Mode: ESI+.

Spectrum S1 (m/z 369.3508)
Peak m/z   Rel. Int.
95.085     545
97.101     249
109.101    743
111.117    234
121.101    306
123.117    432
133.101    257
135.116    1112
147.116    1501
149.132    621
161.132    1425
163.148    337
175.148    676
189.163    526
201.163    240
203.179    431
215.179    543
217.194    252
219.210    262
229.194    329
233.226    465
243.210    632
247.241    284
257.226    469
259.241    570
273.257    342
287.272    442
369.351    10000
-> Ion formula C27H45+; adduct and structure open. Likely class: Steroids and steroid derivatives. Confidence 1.00. RT = 73.0 min

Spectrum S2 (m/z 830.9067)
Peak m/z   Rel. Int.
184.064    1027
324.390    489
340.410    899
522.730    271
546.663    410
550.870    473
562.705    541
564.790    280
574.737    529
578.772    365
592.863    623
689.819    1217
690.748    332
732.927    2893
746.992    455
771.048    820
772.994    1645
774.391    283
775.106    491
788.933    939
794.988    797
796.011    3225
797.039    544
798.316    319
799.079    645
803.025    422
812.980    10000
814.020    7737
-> No confident match or formula. RT = 73.3 min

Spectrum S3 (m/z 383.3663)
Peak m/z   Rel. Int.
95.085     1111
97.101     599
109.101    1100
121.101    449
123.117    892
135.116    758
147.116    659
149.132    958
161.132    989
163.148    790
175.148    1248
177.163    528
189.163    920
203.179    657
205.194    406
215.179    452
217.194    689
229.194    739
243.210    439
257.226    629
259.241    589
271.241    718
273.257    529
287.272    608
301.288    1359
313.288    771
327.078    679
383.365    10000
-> Assigned ions: 301.288 C22H37+, 175.148 C13H19+, 161.132 C12H17+, 149.132 C11H17+, 109.101 C8H13+, 95.085 C7H11+. Ion formula C28H47+; adduct and structure open. Likely class: Steroids and steroid derivatives. Confidence 0.95. RT = 73.4 min

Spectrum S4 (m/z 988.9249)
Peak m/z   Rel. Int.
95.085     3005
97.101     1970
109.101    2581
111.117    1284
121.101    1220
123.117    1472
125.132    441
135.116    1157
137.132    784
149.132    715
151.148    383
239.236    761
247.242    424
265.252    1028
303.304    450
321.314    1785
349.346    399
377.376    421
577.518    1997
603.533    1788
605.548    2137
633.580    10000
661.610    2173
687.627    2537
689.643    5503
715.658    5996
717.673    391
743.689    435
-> Fragment formulas: 715.658 C47H87O4+, 633.580 C41H77O4+. [M+NH4]+ of TG 60:2, C63H118O6 (rule-based lipid annotation). Only the total of carbons and double bonds is known. RT = 73.4 min

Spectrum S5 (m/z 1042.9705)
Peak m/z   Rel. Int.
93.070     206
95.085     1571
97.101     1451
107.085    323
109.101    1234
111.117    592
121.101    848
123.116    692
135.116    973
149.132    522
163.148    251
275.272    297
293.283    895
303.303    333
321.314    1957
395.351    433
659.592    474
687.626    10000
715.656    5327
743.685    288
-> Fragments: 715.656 C47H87O4+, 687.626 C45H83O4+, 321.314 C22H41O+, 109.101 C8H13+, 97.101 C7H13+, 95.085 C7H11+. C67H128NO6+; most likely C67H124O6 as [M+NH4]+. No structure assigned. Likely class: Glycerolipids. Confidence 0.99. RT = 73.9 min

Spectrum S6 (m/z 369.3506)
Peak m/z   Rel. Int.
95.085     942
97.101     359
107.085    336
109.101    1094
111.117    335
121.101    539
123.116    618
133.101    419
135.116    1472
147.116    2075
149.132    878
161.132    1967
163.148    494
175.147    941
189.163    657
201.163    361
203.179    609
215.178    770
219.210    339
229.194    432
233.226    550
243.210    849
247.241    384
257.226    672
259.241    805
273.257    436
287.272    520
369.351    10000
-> Assigned ions: 161.132 C12H17+, 147.116 C11H15+. Ion formula C27H45+; adduct and structure open. Confidence 1.00. RT = 75.1 min

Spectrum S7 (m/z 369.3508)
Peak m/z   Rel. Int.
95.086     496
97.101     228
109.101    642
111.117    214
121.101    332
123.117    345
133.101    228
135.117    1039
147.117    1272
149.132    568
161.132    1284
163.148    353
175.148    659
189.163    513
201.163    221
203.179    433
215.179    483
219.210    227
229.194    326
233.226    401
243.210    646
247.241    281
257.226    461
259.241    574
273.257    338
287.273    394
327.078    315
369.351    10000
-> Ion formula C27H45+; adduct and structure open. Likely class: Steroids and steroid derivatives. Confidence 1.00. RT = 76.3 min

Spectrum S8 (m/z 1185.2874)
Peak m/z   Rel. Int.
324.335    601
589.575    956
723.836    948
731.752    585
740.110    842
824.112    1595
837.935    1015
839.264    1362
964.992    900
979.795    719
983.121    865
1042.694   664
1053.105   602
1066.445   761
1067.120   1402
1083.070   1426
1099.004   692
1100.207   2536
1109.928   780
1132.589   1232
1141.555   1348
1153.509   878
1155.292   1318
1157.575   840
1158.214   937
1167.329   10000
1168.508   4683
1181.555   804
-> Not annotated. RT = 77.1 min

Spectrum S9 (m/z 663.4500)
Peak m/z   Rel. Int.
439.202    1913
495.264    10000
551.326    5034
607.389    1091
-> Losses: C4H8 (butene) to 607.389. Level 2: Tris(2,4-di-tert-butylphenyl)phosphate | C42H63O4P | [M+H]+ | CC(C)(C)c1ccc(OP(=O)(Oc2ccc(C(C)(C)C)cc2C(C)(C)C)Oc2ccc(C(C)(C)C)cc2C(C)(C)C)c(C(C)(C)C)c1. Belongs to Organic acids and derivatives / Organic phosphoric acids and derivatives. RT = 77.5 min

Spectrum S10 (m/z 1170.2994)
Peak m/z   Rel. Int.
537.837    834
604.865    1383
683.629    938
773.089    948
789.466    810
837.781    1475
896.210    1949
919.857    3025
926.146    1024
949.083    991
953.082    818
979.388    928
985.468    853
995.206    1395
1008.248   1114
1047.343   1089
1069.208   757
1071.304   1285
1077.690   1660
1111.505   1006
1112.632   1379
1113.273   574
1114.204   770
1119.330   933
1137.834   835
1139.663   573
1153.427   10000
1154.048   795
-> Not annotated. RT = 78.5 min

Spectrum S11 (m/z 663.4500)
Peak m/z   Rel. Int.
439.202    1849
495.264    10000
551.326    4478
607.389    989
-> Neutral losses: C4H8 (butene) to 607.389. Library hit: Tris(2,4-di-tert-butylphenyl)phosphate; C42H63O4P; [M+H]+; CC(C)(C)c1ccc(OP(=O)(Oc2ccc(C(C)(C)C)cc2C(C)(C)C)Oc2ccc(C(C)(C)C)cc2C(C)(C)C)c(C(C)(C)C)c1. Regioisomers cannot be ruled out by MS2. (Organic acids and derivatives / Organic phosphoric acids and derivatives). RT = 78.6 min

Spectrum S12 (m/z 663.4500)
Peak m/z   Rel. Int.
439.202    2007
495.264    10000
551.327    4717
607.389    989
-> The precursor loses C4H8 (butene) to 607.389. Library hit: Tris(2,4-di-tert-butylphenyl)phosphate; C42H63O4P; [M+H]+; CC(C)(C)c1ccc(OP(=O)(Oc2ccc(C(C)(C)C)cc2C(C)(C)C)Oc2ccc(C(C)(C)C)cc2C(C)(C)C)c(C(C)(C)C)c1. Class: Organic phosphoric acids and derivatives. RT = 79.7 min

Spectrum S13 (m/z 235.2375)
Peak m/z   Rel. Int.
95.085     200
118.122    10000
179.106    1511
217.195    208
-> Ion formula C12H31N2O2+; adduct and structure open. Confidence 0.97. RT = 81.4 min

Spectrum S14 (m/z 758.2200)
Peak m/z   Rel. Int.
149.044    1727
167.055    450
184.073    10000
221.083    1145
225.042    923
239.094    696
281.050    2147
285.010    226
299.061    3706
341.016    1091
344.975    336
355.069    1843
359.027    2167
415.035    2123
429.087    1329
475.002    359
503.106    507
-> Unassigned. RT = 81.4 min

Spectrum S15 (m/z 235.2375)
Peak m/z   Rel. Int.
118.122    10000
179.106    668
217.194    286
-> Ion formula C12H31N2O2+; adduct and structure open. Confidence 0.97. RT = 82.5 min

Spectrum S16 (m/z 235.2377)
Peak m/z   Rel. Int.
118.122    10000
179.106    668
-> Ion formula C12H31N2O2+; adduct and structure open. Confidence 0.97. RT = 83.6 min

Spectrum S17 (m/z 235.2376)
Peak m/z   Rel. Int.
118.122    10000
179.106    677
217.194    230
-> Ion formula C12H31N2O2+; adduct and structure open. Confidence 0.97. RT = 84.7 min

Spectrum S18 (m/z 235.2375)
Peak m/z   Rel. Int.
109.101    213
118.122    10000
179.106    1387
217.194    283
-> Ion formula C12H31N2O2+; adduct and structure open. Confidence 0.97. RT = 85.8 min

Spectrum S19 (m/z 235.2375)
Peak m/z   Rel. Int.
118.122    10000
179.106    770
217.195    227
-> Ion formula C12H31N2O2+; adduct and structure open. Confidence 0.97. RT = 86.9 min

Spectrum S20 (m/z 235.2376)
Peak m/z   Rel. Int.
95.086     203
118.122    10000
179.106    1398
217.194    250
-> Ion formula C12H31N2O2+; adduct and structure open. Confidence 0.97. RT = 88.1 min

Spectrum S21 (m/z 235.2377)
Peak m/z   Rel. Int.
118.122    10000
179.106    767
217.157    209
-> Ion formula C12H31N2O2+; adduct and structure open. Confidence 0.97. RT = 89.2 min

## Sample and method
Sample origin: Homo sapiens
Acquired on: LTQ Orbitrap Velos
Time: 12 h
Method: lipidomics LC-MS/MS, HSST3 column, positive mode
Material: primary lung fibroblasts
Treatment: mock infection (control)
Data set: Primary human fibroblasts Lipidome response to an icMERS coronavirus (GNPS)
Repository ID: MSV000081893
